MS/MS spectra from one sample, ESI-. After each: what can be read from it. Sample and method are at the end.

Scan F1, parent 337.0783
- strong [> 50 %]: 337.078 [C12H17O11- (precursor)]
- medium [10–50 %]: 113.995 [C4H2O4-•]	174.016 [C6H6O6-•]	277.057 [C10H13O9- (C2H4O2 lost)]
- weak [≤ 10 %]: 59.013	68.997	71.013	85.028	87.008	99.008 [C4H3O3-]	113.024 [C5H5O3-]	115.003 [C4H3O4-]	129.019 [C5H5O4-]	157.014 [C6H5O5-]
Assignment: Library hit: ascorbyl glucoside; C12H18O11; [M-H]-; O=C1OC(C(O)CO)C(O)=C1OC1OC(CO)C(O)C(O)C1O. No standard was run, so an isomer is possible. CE 27.5.

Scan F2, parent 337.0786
- strong [> 50 %]: 337.078 [C12H17O11- (precursor)]
- medium [10–50 %]: 113.995 [C4H2O4-•]	174.017 [C6H6O6-•]	277.057 [C10H13O9- (C2H4O2 lost)]
- weak [≤ 10 %]: 59.013	71.013	85.028	87.008	99.008 [C4H3O3-]	101.024 [C4H5O3-]	113.024 [C5H5O3-]	115.003 [C4H3O4-]	127.003 [C5H3O4-]	157.014 [C6H5O5-]
Assignment: Putatively ascorbyl glucoside (C12H18O11, [M-H]-): O=C1OC(C(O)CO)C(O)=C1OC1OC(CO)C(O)C(O)C1O Regioisomers cannot be ruled out by MS2. CE 27.5.

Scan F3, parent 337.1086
- strong [> 50 %]: 337.108 [C20H17O5- (precursor)]
- medium [10–50 %]: 109.029 [C6H5O2-]	135.044 [C8H7O2-]	282.054 [C16H10O5-•]	314.044
- weak [≤ 10 %]: 59.013	91.054	121.029 [C7H5O2-]	189.092 [C12H13O2-]	199.076 [C13H11O2-]	200.083	215.108	253.051 [C15H9O4- (C5H8O lost)]	281.046 [C16H9O5- (C4H8 lost)]
Assignment: C20H17O5-; most likely C20H18O5 as [M-H]-. No structure assigned. Estimated probability 0.94. CE 27.5.
Chance of each structure for C20H18O5 [M-H]-: Glyceollin I, CC1(C)C=Cc2c(ccc3c2OCC2(O)c4ccc(O)cc4OC32)O1: 0.21; Glyceollin III, C=C(C)C1Cc2cc3c(cc2O1)OCC1(O)c2ccc(O)cc2OC31: 0.05; none of these: 0.74

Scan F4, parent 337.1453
- strong [> 50 %]: 109.029 [C6H5O2-]	135.044 [C8H7O2-]	337.145 [C21H21O4- (precursor)]
- medium [10–50 %]: 91.054	121.029 [C7H5O2-]	215.108 [C14H15O2-]
- weak [≤ 10 %]: 65.038	93.034	136.048	147.045 [C9H7O2-]	189.092 [C12H13O2-]	199.076 [C13H11O2-]	200.084	307.098 [C19H15O4- (C2H6 lost)]
Assignment: C21H21O4-; most likely C21H22O4 as [M-H]-. No structure assigned. Likely class: Isoflavonoids. Estimated probability 0.99. CE 27.5.

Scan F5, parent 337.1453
- strong [> 50 %]: 109.029 [C6H5O2-]	135.044 [C8H7O2-]	337.145 [C21H21O4- (precursor)]
- medium [10–50 %]: 91.054	121.029 [C7H5O2-]	215.108 [C14H15O2-]
- weak [≤ 10 %]: 65.039	136.048	147.045 [C9H7O2-]	173.060	189.092 [C12H13O2-]	199.076 [C13H11O2-]	200.084	307.098 [C19H15O4- (C2H6 lost)]
Assignment: C21H21O4-; most likely C21H22O4 as [M-H]-. No structure assigned. Estimated probability 0.99. CE 27.5.

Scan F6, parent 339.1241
- strong [> 50 %]: 269.082 [C16H13O4- (C4H6O lost)]	339.124 [C20H19O5- (precursor)]
- medium [10–50 %]: 59.013	109.029	121.029	135.045 [C8H7O2-]	147.044 [C9H7O2-]	203.071 [C12H11O3-]	217.087 [C13H13O3-]	254.059 [C15H10O4-•]
- weak [≤ 10 %]: 133.029 [C8H5O2-]	159.045 [C10H7O2-]	267.066 [C16H11O4- (C4H8O lost)]	321.113 [C20H17O4- (H2O lost)]
Assignment: Composition C20H19O5-; not identified further. Estimated probability 1.00. CE 27.5.

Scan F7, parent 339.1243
- strong [> 50 %]: 109.029 [C6H5O2-]	135.044 [C8H7O2-]	339.124 [C20H19O5- (precursor)]
- medium [10–50 %]: 121.029 [C7H5O2-]	199.076 [C13H11O2-]	321.114 [C20H17O4- (H2O lost)]
- weak [≤ 10 %]: 59.013	65.038	91.054	147.045 [C9H7O2-]	173.060 [C11H9O2-]	217.087 [C13H13O3-]	269.083 [C16H13O4- (C4H6O lost)]	303.103 [C20H15O3- (2 H2O lost)]
Assignment: Composition C20H19O5-; not identified further. Estimated probability 0.99. CE 27.5.

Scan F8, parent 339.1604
- strong [> 50 %]: 135.044 [C8H7O2-]	339.161 [C21H23O4- (precursor)]
- medium [10–50 %]: 109.029 [C6H5O2-]	121.029 [C7H5O2-]	147.045 [C9H7O2-]
- weak [≤ 10 %]: 59.013	91.054	108.021	159.045 [C10H7O2-]	191.107 [C12H15O2-]	215.108 [C14H15O2-]	217.123 [C14H17O2-]	281.083 [C17H13O4- (C4H10 lost)]	309.114 [C19H17O4- (C2H6 lost)]
Assignment: C21H23O4-; most likely C21H24O4 as [M-H]-. No structure assigned. Estimated probability 0.95. CE 27.5.

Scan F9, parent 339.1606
- strong [> 50 %]: 109.029	135.044 [C8H7O2-]	339.161 [C21H23O4- (precursor)]
- medium [10–50 %]: 91.054	121.029 [C7H5O2-]	147.045 [C9H7O2-]	217.123 [C14H17O2-]
- weak [≤ 10 %]: 65.038	108.021	159.045 [C10H7O2-]	191.107 [C12H15O2-]	215.108 [C14H15O2-]	281.083 [C17H13O4- (C4H10 lost)]	309.114 [C19H17O4- (C2H6 lost)]
Assignment: C21H23O4-; most likely C21H24O4 as [M-H]-. No structure assigned. Estimated probability 0.96. CE 27.5.

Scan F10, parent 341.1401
- strong [> 50 %]: 135.044 [C8H7O2-]	341.140 [C20H21O5- (precursor)]
- medium [10–50 %]: 109.029 [C6H5O2-]	121.029 [C7H5O2-]	123.044 [C7H7O2-]	147.045 [C9H7O2-]	149.060 [C9H9O2-]	161.060 [C10H9O2-]	219.103 [C13H15O3-]	271.098 [C16H15O4- (C4H6O lost)]
- weak [≤ 10 %]: 91.054	108.021	162.068	205.087 [C12H13O3-]
Assignment: C20H21O5-; most likely C20H22O5 as [M-H]-. No structure assigned. Estimated probability 0.97. CE 27.5.

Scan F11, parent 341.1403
- strong [> 50 %]: 341.141 [C20H21O5- (precursor)]
- medium [10–50 %]: 59.013	71.013	89.023	109.029 [C6H5O2-]	121.029 [C7H5O2-]	135.044 [C8H7O2-]	147.044 [C9H7O2-]	175.076 [C11H11O2-]	205.087 [C12H13O3-]	219.103 [C13H15O3-]
- weak [≤ 10 %]: 119.034	179.056	201.092 [C13H13O2-]
Assignment: C20H21O5-; most likely C20H22O5 as [M-H]-. No structure assigned. Estimated probability 0.96. CE 27.5.

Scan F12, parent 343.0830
- strong [> 50 %]: 343.083 [C18H15O7- (precursor)]
- medium [10–50 %]: 298.049 [C16H10O6-•]	310.049 [C17H10O6-•]	325.072 [C18H13O6- (H2O lost)]	328.059 [C17H12O7-•]
- weak [≤ 10 %]: 148.016	269.046 [C15H9O5- (C3H6O2 lost)]	281.046 [C16H9O5- (C2H6O2 lost)]	297.042 [C16H9O6- (C2H6O lost)]	299.052	309.041 [C17H9O6- (CH6O lost)]	311.053	313.073 [C17H13O6- (CH2O lost)]	329.063
Assignment: C18H15O7-; most likely C18H16O7 as [M-H]-. No structure assigned. Estimated probability 1.00. CE 27.5.

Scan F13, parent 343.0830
- strong [> 50 %]: 343.083 [C18H15O7- (precursor)]
- medium [10–50 %]: 298.049 [C16H10O6-•]	310.049 [C17H10O6-•]	325.072 [C18H13O6- (H2O lost)]	328.059 [C17H12O7-•]
- weak [≤ 10 %]: 148.016	241.051 [C14H9O4-]	269.046 [C15H9O5- (C3H6O2 lost)]	297.041 [C16H9O6- (C2H6O lost)]	299.053	309.041 [C17H9O6- (CH6O lost)]	311.054	313.072 [C17H13O6- (CH2O lost)]	329.063
Assignment: Composition C18H15O7-; not identified further. Estimated probability 1.00. CE 27.5.

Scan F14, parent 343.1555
- strong [> 50 %]: 135.044 [C8H7O2-]	343.156 [C20H23O5- (precursor)]
- medium [10–50 %]: 109.029 [C6H5O2-]	121.029 [C7H5O2-]	147.044 [C9H7O2-]	221.118 [C13H17O3-]
- weak [≤ 10 %]: 59.013	65.039	91.054	161.060	195.102 [C11H15O3-]	206.095	245.140	313.110
Assignment: C20H23O5-; most likely C20H24O5 as [M-H]-. No structure assigned. Estimated probability 0.93. CE 27.5.
Chance of each structure for C20H24O5 [M-H]-: CC(C)(O)CCc1c(O)ccc2c1OCC(c1ccc(O)cc1O)C2: 0.20; none of these: 0.80

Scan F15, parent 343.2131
- strong [> 50 %]: 245.140 [C12H21O5- (C6H10O lost)]
- medium [10–50 %]: 169.123 [C10H17O2-]	199.134 [C11H19O3-]	325.202 [C18H29O5- (H2O lost)]	343.213 [C18H31O6- (precursor)]
- weak [≤ 10 %]: 58.005	59.013	141.128 [C9H17O-]	171.139	200.137	246.143
Assignment: Ion C18H31O6-; neutral C18H32O6, RDBE 3; structure open. CE 27.5.

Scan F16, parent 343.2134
- strong [> 50 %]: 343.213 [C18H31O6- (precursor)]
- medium [10–50 %]: 171.102 [C9H15O3-]	211.134 [C12H19O3-]	229.145 [C12H21O4-]
- weak [≤ 10 %]: 57.033	83.049	84.021	85.028	95.049	97.065	181.123 [C11H17O2-]	209.118 [C12H17O3-]	237.150 [C14H21O3-]	325.202 [C18H29O5- (H2O lost)]
Assignment: Composition C18H31O6-; not identified further. Estimated probability 1.00. CE 27.5.

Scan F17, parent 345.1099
- strong [> 50 %]: 345.110 [C17H17N2O6- (precursor)]
- medium [10–50 %]: 132.045 [C8H6NO-]	133.053 [C8H7NO-•]	165.043 [C8H7NO3-•]	257.130 [C15H17N2O2- (C2O4 lost)]	301.120 [C16H17N2O4- (CO2 lost)]
- weak [≤ 10 %]: 106.065 [C7H8N-]	124.076 [C7H10NO-]	134.061 [C8H8NO-]	186.092 [C12H12NO-]	209.033 [C9H7NO5-•]	214.124 [C14H16NO-]	215.119 [C13H15N2O-]	283.109 [C16H15N2O3- (CH2O3 lost)]
Assignment: C17H17N2O6-; most likely C17H18N2O6 as [M-H]-. No structure assigned. Estimated probability 0.98. CE 27.5.

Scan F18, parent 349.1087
- strong [> 50 %]: 334.085 [C20H14O5-•]	349.109 [C21H17O5- (precursor)]
- medium [10–50 %]: 333.077 [C20H13O5- (CH4 lost)]
- weak [≤ 10 %]: 59.013	132.021	240.043	241.051 [C14H9O4-]	289.087 [C19H13O3- (C2H4O2 lost)]	293.048	305.082 [C19H13O4- (C2H4O lost)]	316.075	317.083 [C20H13O4- (CH4O lost)]	319.061 [C19H11O5- (C2H6 lost)]	335.089
Assignment: Composition C21H17O5-; not identified further. Estimated probability 0.97. CE 27.5.

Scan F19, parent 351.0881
- strong [> 50 %]: 351.088 [C20H15O6- (precursor)]
- medium [10–50 %]: 333.077 [C20H13O5- (H2O lost)]
- weak [≤ 10 %]: 133.029 [C8H5O2-]	200.012	201.019	240.042 [C14H8O4-•]	241.051 [C14H9O4-]	245.097 [C18H13O-]	258.054 [C14H10O5-•]	274.064 [C18H10O3-•]	289.087 [C19H13O3- (CH2O3 lost)]	293.046 [C17H9O5- (C3H6O lost)]	294.053 [C17H10O5-•]	318.054 [C19H10O5-•]
Assignment: Composition C20H15O6-; not identified further. Estimated probability 0.99. CE 27.5.

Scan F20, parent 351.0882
- strong [> 50 %]: 351.088 [C20H15O6- (precursor)]
- medium [10–50 %]: 333.077 [C20H13O5- (H2O lost)]
- weak [≤ 10 %]: 59.013	117.034 [C8H5O-]	133.029 [C8H5O2-]	200.011	201.019	241.051 [C14H9O4-]	258.054 [C14H10O5-•]	274.065 [C18H10O3-•]	289.087 [C19H13O3- (CH2O3 lost)]	293.046 [C17H9O5- (C3H6O lost)]	294.053 [C17H10O5-•]	318.054 [C19H10O5-•]
Assignment: Composition C20H15O6-; not identified further. Estimated probability 0.99. CE 27.5.

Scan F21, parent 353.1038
- strong [> 50 %]: 282.054 [C16H10O5-•]	353.104 [C20H17O6- (precursor)]
- medium [10–50 %]: 267.030	281.046 [C16H9O5- (C4H8O lost)]	283.061 [C16H11O5- (C4H6O lost)]
- weak [≤ 10 %]: 59.013	146.037	225.056 [C14H9O3-]	239.035	253.051 [C15H9O4-]	254.059	268.037	295.061 [C17H11O5- (C3H6O lost)]	321.078 [C19H13O5- (CH4O lost)]
Assignment: Composition C20H17O6-; not identified further. Estimated probability 1.00. CE 27.5.

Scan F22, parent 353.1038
- strong [> 50 %]: 283.062 [C16H11O5- (C4H6O lost)]	353.104 [C20H17O6- (precursor)]
- medium [10–50 %]: 281.046 [C16H9O5- (C4H8O lost)]	282.054 [C16H10O5-•]
- weak [≤ 10 %]: 133.029 [C8H5O2-]	195.081	238.063	239.071	253.051 [C15H9O4-]	254.058	284.065	314.044	321.114	335.093 [C20H15O5- (H2O lost)]
Assignment: Composition C20H17O6-; not identified further. Estimated probability 1.00. CE 27.5.

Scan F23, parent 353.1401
- strong [> 50 %]: 338.117 [C20H18O5-•]
- medium [10–50 %]: 283.062 [C16H11O5- (C5H10 lost)]	295.062 [C17H11O5- (C4H10 lost)]	339.120	353.140 [C21H21O5- (precursor)]
- weak [≤ 10 %]: 59.013	109.029	183.012	229.087	255.067 [C15H11O4- (C6H10O lost)]	267.067 [C16H11O4- (C5H10O lost)]	296.065	323.093 [C19H15O5- (C2H6 lost)]	337.108 [C20H17O5- (CH4 lost)]
Assignment: C21H21O5-; most likely C21H22O5 as [M-H]-. No structure assigned. Estimated probability 0.98. CE 27.5.

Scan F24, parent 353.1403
- strong [> 50 %]: 338.117 [C20H18O5-•]	353.140 [C21H21O5- (precursor)]
- medium [10–50 %]: 283.062 [C16H11O5- (C5H10 lost)]	295.062 [C17H11O5- (C4H10 lost)]	339.120
- weak [≤ 10 %]: 59.013	124.016	149.024 [C8H5O3-]	159.045 [C10H7O2-]	255.067 [C15H11O4- (C6H10O lost)]	268.039	269.046 [C15H9O5- (C6H12 lost)]	280.039	323.093 [C19H15O5- (C2H6 lost)]
Assignment: C21H21O5-; most likely C21H22O5 as [M-H]-. No structure assigned. Estimated probability 0.98. CE 27.5.

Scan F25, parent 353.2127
- strong [> 50 %]: 163.112 [C11H15O-]	177.092 [C11H13O2-]	353.213 [C23H29O3- (precursor)]
- weak [≤ 10 %]: 164.116	178.095
Assignment: C23H29O3-; most likely C23H30O3 as [M-H]-. No structure assigned. Estimated probability 1.00. CE 27.5.
Chance of each structure for C23H30O3 [M-H]-: Cc1cc(Cc2cc(C)cc(C(C)(C)C=O)c2O)c(O)c(C(C)(C)C)c1 (in silico): 0.10; Cc1cc(C(C)(C)C)cc(Cc2cc(C(C)(C)C)cc(C=O)c2O)c1O: 0.09; Cc1cc(Cc2cc(C=O)cc(C(C)(C)C)c2O)c(O)c(C(C)(C)C)c1 (in silico): 0.04; bis(3-tert-butyl-2-hydroxy-5-methylphenyl)methanone, Cc1cc(C(=O)c2cc(C)cc(C(C)(C)C)c2O)c(O)c(C(C)(C)C)c1: 0.03; none of these: 0.74

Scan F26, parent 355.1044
- strong [> 50 %]: 160.016	175.040 [C10H7O3-]
- medium [10–50 %]: 132.021	134.037 [C8H6O2-•]	191.035 [C10H7O4-]	193.050 [C10H9O4-]	221.082 [C12H13O4-]	355.105 [C16H19O9- (precursor)]
- weak [≤ 10 %]: 59.013	71.013	176.043	206.058	217.051 [C12H9O4-]	235.025 [C11H7O6-]
Assignment: C16H19O9-; most likely C16H20O9 as [M-H]-. No structure assigned. Estimated probability 0.98. CE 27.5.
Chance of each structure for C16H20O9 [M-H]-: COc1cc(C=CC(=O)OC2C(O)OC(CO)C(O)C2O)ccc1O: 0.47; HY-N2723, COc1cc(C=CC(=O)OCC2OC(O)C(O)C(O)C2O)ccc1O: 0.04; Feruloyl Hexoside, COc1cc(C=CC(=O)OC2OC(CO)C(O)C(O)C2O)ccc1O: 0.04; none of these: 0.45

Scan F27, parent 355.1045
- strong [> 50 %]: 160.016	175.040 [C10H7O3-]
- medium [10–50 %]: 132.021	193.050 [C10H9O4-]
- weak [≤ 10 %]: 59.013	71.013	89.023	101.023	134.037	161.020	176.043	217.050 [C12H9O4-]	235.062	355.104 [C16H19O9- (precursor)]
Assignment: C16H19O9-; most likely C16H20O9 as [M-H]-. No structure assigned. Estimated probability 1.00. CE 27.5.
Chance of each structure for C16H20O9 [M-H]-: COc1cc(C=CC(=O)OC2C(O)OC(CO)C(O)C2O)ccc1O: 0.47; HY-N2723, COc1cc(C=CC(=O)OCC2OC(O)C(O)C(O)C2O)ccc1O: 0.04; Feruloyl Hexoside, COc1cc(C=CC(=O)OC2OC(CO)C(O)C(O)C2O)ccc1O: 0.04; none of these: 0.45

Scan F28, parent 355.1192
- strong [> 50 %]: 121.029 [C7H5O2-]
- medium [10–50 %]: 109.029 [C6H5O2-]	133.029 [C8H5O2-]	135.044 [C8H7O2-]	161.024 [C9H5O3-]	283.062 [C16H11O5- (C4H8O lost)]	355.119 [C20H19O6- (precursor)]
- weak [≤ 10 %]: 123.045	147.045 [C9H7O2-]	175.040 [C10H7O3-]	267.067	279.066 [C17H11O4- (C3H8O2 lost)]	297.077 [C17H13O5- (C3H6O lost)]	337.109 [C20H17O5- (H2O lost)]
Assignment: C20H19O6-; most likely C20H20O6 as [M-H]-. No structure assigned. Estimated probability 0.99. CE 27.5.

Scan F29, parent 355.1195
- strong [> 50 %]: 121.029 [C7H5O2-]
- medium [10–50 %]: 133.029 [C8H5O2-]	161.024 [C9H5O3-]	175.040 [C10H7O3-]	283.062 [C16H11O5- (C4H8O lost)]	355.119 [C20H19O6- (precursor)]
- weak [≤ 10 %]: 109.029 [C6H5O2-]	135.044 [C8H7O2-]	147.044 [C9H7O2-]	267.067 [C16H11O4- (C4H8O2 lost)]	279.067 [C17H11O4- (C3H8O2 lost)]	294.054	297.077 [C17H13O5- (C3H6O lost)]	337.109 [C20H17O5- (H2O lost)]
Assignment: C20H19O6-; most likely C20H20O6 as [M-H]-. No structure assigned. Estimated probability 0.99. CE 27.5.

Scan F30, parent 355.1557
- strong [> 50 %]: 340.132 [C20H20O5-•]
- medium [10–50 %]: 124.016 [C6H4O3-•]	137.024 [C7H5O3-]	149.024 [C8H5O3-]	150.032 [C8H6O3-•]	151.040 [C8H7O3-]	163.040 [C9H7O3-]	189.092 [C12H13O2-]	341.136	355.156 [C21H23O5- (precursor)]
- weak [≤ 10 %]: 134.037	147.045 [C9H7O2-]	177.092 [C11H13O2-]	203.108 [C13H15O2-]
Assignment: C21H23O5-; most likely C21H24O5 as [M-H]-. No structure assigned. Estimated probability 0.99. CE 27.5.

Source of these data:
Study organism: Ormosia hosiei
Mass spectrometer: Q Exactive
Data set: Reference metabolome of Ormosia hosiei, several tissues, redundant spectra removed
